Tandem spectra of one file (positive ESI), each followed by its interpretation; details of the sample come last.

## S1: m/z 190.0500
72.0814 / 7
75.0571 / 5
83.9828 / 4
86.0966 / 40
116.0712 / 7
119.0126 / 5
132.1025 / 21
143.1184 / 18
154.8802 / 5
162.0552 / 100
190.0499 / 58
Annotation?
C10H8NO3+; most likely C10H7NO3 as [M+H]+. No structure assigned. Likely class: Quinolines and derivatives. tR 0.7 min.
Structure candidates for C10H7NO3 [M+H]+, most likely first: Kynurenic acid, O=C(O)c1cc(=O)c2ccccc2[nH]1 0.30; 8-hydroxy-2-quinolinecarboxylic acid, O=C(O)c1ccc2cccc(O)c2n1 0.09; not listed 0.61
Fragment ions: 162.0552 = C9H8NO2+ loss of CO; 190.0499 = precursor

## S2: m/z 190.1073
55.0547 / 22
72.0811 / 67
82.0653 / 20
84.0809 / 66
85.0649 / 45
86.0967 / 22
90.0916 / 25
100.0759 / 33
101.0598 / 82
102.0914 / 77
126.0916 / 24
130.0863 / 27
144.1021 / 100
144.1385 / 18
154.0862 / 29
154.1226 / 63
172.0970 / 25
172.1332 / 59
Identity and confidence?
Composition C8H16NO4+; not identified further. Likely class: Carboxylic acids and derivatives. tR 0.4 min.
Fragment ions: 55.0547 = C4H7+; 72.0811 = C4H10N+; 82.0653 = C5H8N+; 84.0809 = C5H10N+; 85.0649 = C5H9O+; 86.0967 = C5H12N+; 90.0916 = C4H12NO+; 100.0759 = C5H10NO+ loss of C3H6O3; 101.0598 = C5H9O2+ loss of C3H7NO2; 102.0914 = C5H12NO+ loss of C3H4O3; 126.0916 = C7H12NO+ loss of CH2O2 + H2O; 130.0863 = C6H12NO2+ loss of C2H4O2; 144.1021 = C7H14NO2+ loss of CH2O2; 154.0862 = C8H12NO2+ loss of 2 H2O; 172.0970 = C8H14NO3+ loss of H2O

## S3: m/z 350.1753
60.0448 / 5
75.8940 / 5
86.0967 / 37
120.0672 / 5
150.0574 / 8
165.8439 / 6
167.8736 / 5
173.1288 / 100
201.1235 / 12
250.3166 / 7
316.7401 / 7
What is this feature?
C14H28N3O5S+; most likely C14H27N3O5S as [M+H]+. No structure assigned. Likely class: Carboxylic acids and derivatives. tR 2.0 min.
Structure candidates for C14H27N3O5S [M+H]+, most likely first: Ser-Ile-Met, CCC(C)C(NC(=O)C(N)CO)C(=O)NC(CCSC)C(=O)O 0.11; Ser-Leu-Met, CSCCC(NC(=O)C(CC(C)C)NC(=O)C(N)CO)C(=O)O 0.06; not listed 0.83
Fragment ions: 60.0448 = C2H6NO+; 86.0967 = C5H12N+; 173.1288 = C8H17N2O2+; 201.1235 = C9H17N2O3+

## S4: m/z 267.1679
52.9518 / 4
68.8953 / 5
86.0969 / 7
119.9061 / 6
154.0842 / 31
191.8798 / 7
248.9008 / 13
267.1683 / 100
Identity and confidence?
C12H24N2NaO3+; most likely C12H24N2O3 as [M+Na]+. No structure assigned. Likely class: Carboxylic acids and derivatives. tR 2.1 min.
Structure candidates for C12H24N2O3 [M+Na]+, most likely first: Leucylleucine, CC(C)CC(N)C(=O)NC(CC(C)C)C(=O)O 0.49; H-Ile-Leu-OH, CCC(C)C(N)C(=O)NC(CC(C)C)C(=O)O 0.08; Isoleucylisoleucine, CCC(C)C(N)C(=O)NC(C(=O)O)C(C)CC 0.06; not listed 0.37
Fragment ions: 86.0969 = C5H12N+; 154.0842 = C6H13NNaO2+; 267.1683 = precursor

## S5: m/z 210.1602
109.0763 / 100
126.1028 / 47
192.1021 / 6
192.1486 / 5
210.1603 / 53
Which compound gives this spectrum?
C11H20N3O+; most likely C11H19N3O as [M+H]+. No structure assigned. Likely class: Fatty Acyls. tR 0.8 min.
Fragment ions: 109.0763 = C6H9N2+; 126.1028 = C6H12N3+ loss of C5H8O; 210.1603 = precursor

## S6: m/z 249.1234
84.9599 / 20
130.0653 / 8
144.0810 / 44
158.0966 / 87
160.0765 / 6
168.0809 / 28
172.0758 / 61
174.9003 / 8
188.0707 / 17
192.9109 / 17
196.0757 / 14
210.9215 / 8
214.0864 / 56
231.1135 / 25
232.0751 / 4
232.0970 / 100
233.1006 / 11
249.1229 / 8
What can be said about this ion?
C13H17N2O3+; most likely C13H16N2O3 as [M+H]+. No structure assigned. tR 1.1 min.
Structure candidates for C13H16N2O3 [M+H]+, most likely first: 2-amino-3-[2-(2-hydroxyethyl)-1H-indol-3-yl]propanoic acid, NC(Cc1c(CCO)[nH]c2ccccc12)C(=O)O 0.19; NC(CC12OCCC1Nc1ccccc12)C(=O)O 0.03; NC(CC12CCOC1Nc1ccccc12)C(=O)O 0.03; not listed 0.75
Fragment ions: 130.0653 = C9H8N+; 144.0810 = C10H10N+; 158.0966 = C11H12N+ loss of C2H5NO3; 160.0765 = C10H10NO+ loss of C3H7NO2; 168.0809 = C12H10N+ loss of CH7NO3; 172.0758 = C11H10NO+ loss of C2H7NO2; 188.0707 = C11H10NO2+ loss of C2H7NO; 196.0757 = C13H10NO+ loss of 2 H2O + NH3; 214.0864 = C13H12NO2+ loss of H2O + NH3; 231.1135 = C13H15N2O2+ loss of H2O; 232.0970 = C13H14NO3+ loss of NH3; 249.1229 = precursor

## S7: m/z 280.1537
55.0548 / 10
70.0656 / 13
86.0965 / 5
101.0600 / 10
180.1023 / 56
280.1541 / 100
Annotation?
Composition C15H22NO4+; not identified further. tR 2.2 min.
Fragment ions: 55.0548 = C4H7+; 70.0656 = C4H8N+; 86.0965 = C5H12N+; 101.0600 = C5H9O2+; 180.1023 = C10H14NO2+; 280.1541 = precursor

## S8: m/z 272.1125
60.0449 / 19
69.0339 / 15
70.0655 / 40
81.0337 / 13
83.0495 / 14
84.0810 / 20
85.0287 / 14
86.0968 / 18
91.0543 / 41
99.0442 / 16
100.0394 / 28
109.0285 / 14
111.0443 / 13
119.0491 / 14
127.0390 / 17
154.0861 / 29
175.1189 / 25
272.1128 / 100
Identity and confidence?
Tentative composition C12H18NO6+. tR 0.5 min.
Fragment ions: 60.0449 = C2H6NO+; 69.0339 = C4H5O+; 70.0655 = C4H8N+; 81.0337 = C5H5O+; 83.0495 = C5H7O+; 84.0810 = C5H10N+; 85.0287 = C4H5O2+; 86.0968 = C5H12N+; 91.0543 = C7H7+; 99.0442 = C5H7O2+; 100.0394 = C4H6NO2+; 109.0285 = C6H5O2+; 111.0443 = C6H7O2+; 119.0491 = C8H7O+; 127.0390 = C6H7O3+; 154.0861 = C8H12NO2+; 272.1128 = precursor

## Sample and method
Species: Rattus norvegicus
Mass spectrometer: Q Exactive
Preparation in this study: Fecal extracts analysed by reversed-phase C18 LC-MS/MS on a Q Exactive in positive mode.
Treatment: prebiotic diet
Setting: normal light-dark cycle
Material: feces
Dataset: ONR Primary - Rat - fecal
